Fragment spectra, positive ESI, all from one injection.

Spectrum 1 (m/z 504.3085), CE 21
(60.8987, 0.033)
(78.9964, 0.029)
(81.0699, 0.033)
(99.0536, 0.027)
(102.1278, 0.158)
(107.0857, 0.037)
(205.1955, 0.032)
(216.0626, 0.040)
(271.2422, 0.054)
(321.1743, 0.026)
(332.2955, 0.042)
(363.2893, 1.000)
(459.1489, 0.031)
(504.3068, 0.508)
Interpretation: Lipid: LPE 20:3 (C25H46NO7P, [M+H]+). Retention 284 s.
Peak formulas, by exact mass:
  102.1278 C6H16N+
  271.2422 C20H31+
  332.2955 C22H38NO+
  363.2893 C23H39O3+
  504.3068 C25H47NO7P+ precursor

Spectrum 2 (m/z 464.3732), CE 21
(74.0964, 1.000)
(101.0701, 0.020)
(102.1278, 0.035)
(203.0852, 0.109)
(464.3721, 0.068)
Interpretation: Ion formula probably C28H50NO4+. Retention 287 s.
Peak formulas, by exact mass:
  74.0964 C4H12N+
  464.3721 C28H50NO4+ precursor

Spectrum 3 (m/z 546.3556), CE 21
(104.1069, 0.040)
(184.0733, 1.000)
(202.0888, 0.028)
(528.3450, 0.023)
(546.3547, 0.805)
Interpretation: lysophosphatidylcholine; LPC 20:3; C28H52NO7P; [M+H]+. Retention 281 s.
Peak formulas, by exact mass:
  104.1069 C5H14NO+
  184.0733 C5H15NO4P+
  546.3547 C28H53NO7P+ precursor

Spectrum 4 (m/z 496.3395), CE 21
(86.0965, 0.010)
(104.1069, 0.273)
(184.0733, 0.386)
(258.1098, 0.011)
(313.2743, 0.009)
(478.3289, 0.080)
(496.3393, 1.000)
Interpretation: Level 3: LPC 16:0 | C24H50NO7P | [M+H]+. Retention 284 s.
Peak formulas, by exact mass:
  104.1069 C5H14NO+
  184.0733 C5H15NO4P+
  478.3289 C24H49NO6P+ (loss of H2O)
  496.3393 C24H51NO7P+ precursor

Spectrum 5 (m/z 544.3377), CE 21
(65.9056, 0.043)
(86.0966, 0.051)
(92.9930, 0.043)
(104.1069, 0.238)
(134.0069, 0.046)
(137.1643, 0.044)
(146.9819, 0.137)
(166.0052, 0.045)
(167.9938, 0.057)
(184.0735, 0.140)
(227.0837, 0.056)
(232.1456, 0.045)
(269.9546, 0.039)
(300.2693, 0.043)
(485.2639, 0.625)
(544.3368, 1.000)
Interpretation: Ion C26H52NNaO7P+, likely [M+Na]+ of C26H52NO7P; structure open. Class: Glycerophospholipids. Retention 291 s.
Peak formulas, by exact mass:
  86.0966 C5H12N+
  104.1069 C5H14NO+
  146.9819 C2H5NaO4P+
  485.2639 C23H43NaO7P+ (loss of C3H9N)
  544.3368 C26H52NNaO7P+ precursor

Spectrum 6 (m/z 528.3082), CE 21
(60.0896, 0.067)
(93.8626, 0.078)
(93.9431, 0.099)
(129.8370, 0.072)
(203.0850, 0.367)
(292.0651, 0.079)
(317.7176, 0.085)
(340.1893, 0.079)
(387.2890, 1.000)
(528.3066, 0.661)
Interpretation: Level 3: LPE 22:5 | C27H46NO7P | [M+H]+. The chain is known only by its carbons and double bonds. Retention 283 s.
Peak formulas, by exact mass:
  203.0850 C16H11+
  340.1893 C14H31NO6P+
  387.2890 C25H39O3+
  528.3066 C27H47NO7P+ precursor

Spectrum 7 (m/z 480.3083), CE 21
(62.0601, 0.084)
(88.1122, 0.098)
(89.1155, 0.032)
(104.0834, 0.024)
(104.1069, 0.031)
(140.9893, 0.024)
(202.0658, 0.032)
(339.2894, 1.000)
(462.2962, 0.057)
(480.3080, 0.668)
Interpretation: [M+H]+ of LPE 18:1, C23H46NO7P (rule-based lipid annotation). Retention 289 s.
Peak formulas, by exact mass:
  62.0601 C2H8NO+
  88.1122 C5H14N+
  339.2894 C21H39O3+
  480.3080 C23H47NO7P+ precursor

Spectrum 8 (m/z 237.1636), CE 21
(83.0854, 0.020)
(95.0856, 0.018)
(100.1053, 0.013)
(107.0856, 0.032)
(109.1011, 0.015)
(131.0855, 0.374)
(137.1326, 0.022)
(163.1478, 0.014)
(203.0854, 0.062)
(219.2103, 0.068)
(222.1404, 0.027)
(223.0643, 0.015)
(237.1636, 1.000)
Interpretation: Composition C18H21+; not identified further. Retention 291 s.
Peak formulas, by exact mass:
  83.0854 C6H11+
  95.0856 C7H11+
  107.0856 C8H11+
  131.0855 C10H11+
  137.1326 C10H17+
  237.1636 C18H21+ precursor
Chance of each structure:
  1,1-bis(3,5-dimethylphenyl)ethanol, Cc1cc(C)cc(C(C)(O)c2cc(C)cc(C)c2)c1 as [M+H-H2O]+ 8%
  4-[1-(3,4-dimethylphenyl)ethenyl]-1,2-dimethylbenzene, C=C(c1ccc(C)c(C)c1)c1ccc(C)c(C)c1 as [M+H]+ 5%
  1-[1-(3,5-dimethylphenyl)ethenyl]-3,5-dimethylbenzene, C=C(c1cc(C)cc(C)c1)c1cc(C)cc(C)c1 as [M+H]+ 4%
  1,1-bis(2,5-dimethylphenyl)ethanol, Cc1ccc(C)c(C(C)(O)c2cc(C)ccc2C)c1 as [M+H-H2O]+ 3%
  not listed 80%

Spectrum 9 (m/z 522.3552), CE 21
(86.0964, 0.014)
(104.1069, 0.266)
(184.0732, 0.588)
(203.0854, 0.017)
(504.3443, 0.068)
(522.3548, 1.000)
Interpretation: Fragments are those of a lysophosphatidylcholine. Mass fits LPC 18:1, C26H52NO7P, as [M+H]+. Retention 291 s.
Peak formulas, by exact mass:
  104.1069 C5H14NO+
  184.0732 C5H15NO4P+
  504.3443 C26H51NO6P+ (loss of H2O)
  522.3548 C26H53NO7P+ precursor

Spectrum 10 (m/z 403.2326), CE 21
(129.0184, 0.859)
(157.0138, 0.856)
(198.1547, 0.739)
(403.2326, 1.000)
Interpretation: Composition C20H35O8+; not identified further. Retention 288 s.
Peak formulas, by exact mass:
  129.0184 C5H5O4+
  157.0138 C6H5O5+
  403.2326 C20H35O8+ precursor

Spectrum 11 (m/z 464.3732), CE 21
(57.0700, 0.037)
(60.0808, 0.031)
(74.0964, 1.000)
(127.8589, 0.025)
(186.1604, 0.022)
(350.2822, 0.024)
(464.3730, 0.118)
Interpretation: Ion formula probably C28H50NO4+. Retention 278 s.
Peak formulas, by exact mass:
  74.0964 C4H12N+
  464.3730 C28H50NO4+ precursor

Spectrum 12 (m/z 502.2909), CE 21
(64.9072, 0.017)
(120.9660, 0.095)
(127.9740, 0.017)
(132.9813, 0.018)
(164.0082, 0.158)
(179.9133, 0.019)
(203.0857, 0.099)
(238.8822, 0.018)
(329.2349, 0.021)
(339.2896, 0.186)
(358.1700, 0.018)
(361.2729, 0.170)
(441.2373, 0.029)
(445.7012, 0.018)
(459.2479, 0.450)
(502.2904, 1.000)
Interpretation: Tentative: LPE 18:1 (C23H46NO7P, [M+Na]+). Retention 281 s.
Peak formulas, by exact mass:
  164.0082 C2H8NNaO4P+
  339.2896 C21H39O3+
  441.2373 C21H39NaO6P+ (loss of C2H7NO)
  459.2479 C21H41NaO7P+ (loss of C2H5N)
  502.2904 C23H46NNaO7P+ precursor

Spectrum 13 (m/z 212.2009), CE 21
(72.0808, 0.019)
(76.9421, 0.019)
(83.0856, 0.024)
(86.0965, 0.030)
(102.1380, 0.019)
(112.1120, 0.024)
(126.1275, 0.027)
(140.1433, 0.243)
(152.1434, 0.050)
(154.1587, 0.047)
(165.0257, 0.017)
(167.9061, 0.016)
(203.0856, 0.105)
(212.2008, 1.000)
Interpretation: Composition C13H26NO+; not identified further. Retention 285 s.
Peak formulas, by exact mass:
  72.0808 C4H10N+
  83.0856 C6H11+
  86.0965 C5H12N+
  112.1120 C7H14N+
  126.1275 C8H16N+ (loss of C5H10O)
  140.1433 C9H18N+ (loss of C4H8O)
  152.1434 C10H18N+ (loss of C3H8O)
  154.1587 C10H20N+ (loss of C3H6O)
  212.2008 C13H26NO+ precursor

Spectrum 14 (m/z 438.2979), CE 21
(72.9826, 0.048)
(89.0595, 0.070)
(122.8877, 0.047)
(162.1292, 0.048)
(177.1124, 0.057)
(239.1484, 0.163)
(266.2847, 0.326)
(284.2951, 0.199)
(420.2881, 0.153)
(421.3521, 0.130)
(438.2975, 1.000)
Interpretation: Lipid LPE O-16:1 (C21H44NO6P, [M+H]+); chains and positions are not fixed. Retention 287 s.
Peak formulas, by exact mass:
  266.2847 C18H36N+
  284.2951 C18H38NO+
  420.2881 C21H43NO5P+ (loss of H2O)
  438.2975 C21H45NO6P+ precursor

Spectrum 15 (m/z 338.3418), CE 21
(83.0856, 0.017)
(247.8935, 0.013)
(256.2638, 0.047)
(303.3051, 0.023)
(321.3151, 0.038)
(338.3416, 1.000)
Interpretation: Composition C22H44NO+; not identified further. Retention 285 s.
Peak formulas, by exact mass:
  83.0856 C6H11+
  256.2638 C16H34NO+ (loss of C6H10)
  303.3051 C22H39+ (loss of H2O + NH3)
  321.3151 C22H41O+ (loss of NH3)
  338.3416 C22H44NO+ precursor
Chance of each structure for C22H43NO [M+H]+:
  N-cyclohexylhexadecanamide, CCCCCCCCCCCCCCCC(=O)NC1CCCCC1 20%
  not listed 80%

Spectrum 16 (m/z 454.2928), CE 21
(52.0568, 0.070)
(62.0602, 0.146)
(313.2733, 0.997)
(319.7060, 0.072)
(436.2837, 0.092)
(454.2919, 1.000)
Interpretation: Level 3: LPE 16:0 | C21H44NO7P | [M+H]+. Retention 279 s.
Peak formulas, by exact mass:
  62.0602 C2H8NO+
  313.2733 C19H37O3+
  454.2919 C21H45NO7P+ precursor

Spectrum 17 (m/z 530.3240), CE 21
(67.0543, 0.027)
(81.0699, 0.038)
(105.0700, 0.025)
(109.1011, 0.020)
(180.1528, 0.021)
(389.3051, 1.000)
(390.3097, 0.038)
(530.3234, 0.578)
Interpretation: [M+H]+ of LPE 22:4, C27H48NO7P (rule-based lipid annotation). Retention 289 s.
Peak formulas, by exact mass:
  389.3051 C25H41O3+
  530.3234 C27H49NO7P+ precursor

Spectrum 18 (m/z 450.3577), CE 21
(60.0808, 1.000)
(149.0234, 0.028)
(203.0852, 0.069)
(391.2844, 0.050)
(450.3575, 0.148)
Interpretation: Composition C27H48NO4+; not identified further. Retention 284 s.
Peak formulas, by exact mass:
  60.0808 C3H10N+
  391.2844 C24H39O4+ (loss of C3H9N)
  450.3575 C27H48NO4+ precursor

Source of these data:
Species: Homo sapiens; human cytomegalovirus
Instrument: Thermo Orbitrap Exploris 240
This injection: time: 72 hours post infection; method: positive mode, reversed phase C18; strain: primary human foreskin fibroblasts (HFF); material: cultured primary fibroblast cells; treatment: HCMV infection with vehicle (water); dna synthesis inhibtor: H20 Time
Title: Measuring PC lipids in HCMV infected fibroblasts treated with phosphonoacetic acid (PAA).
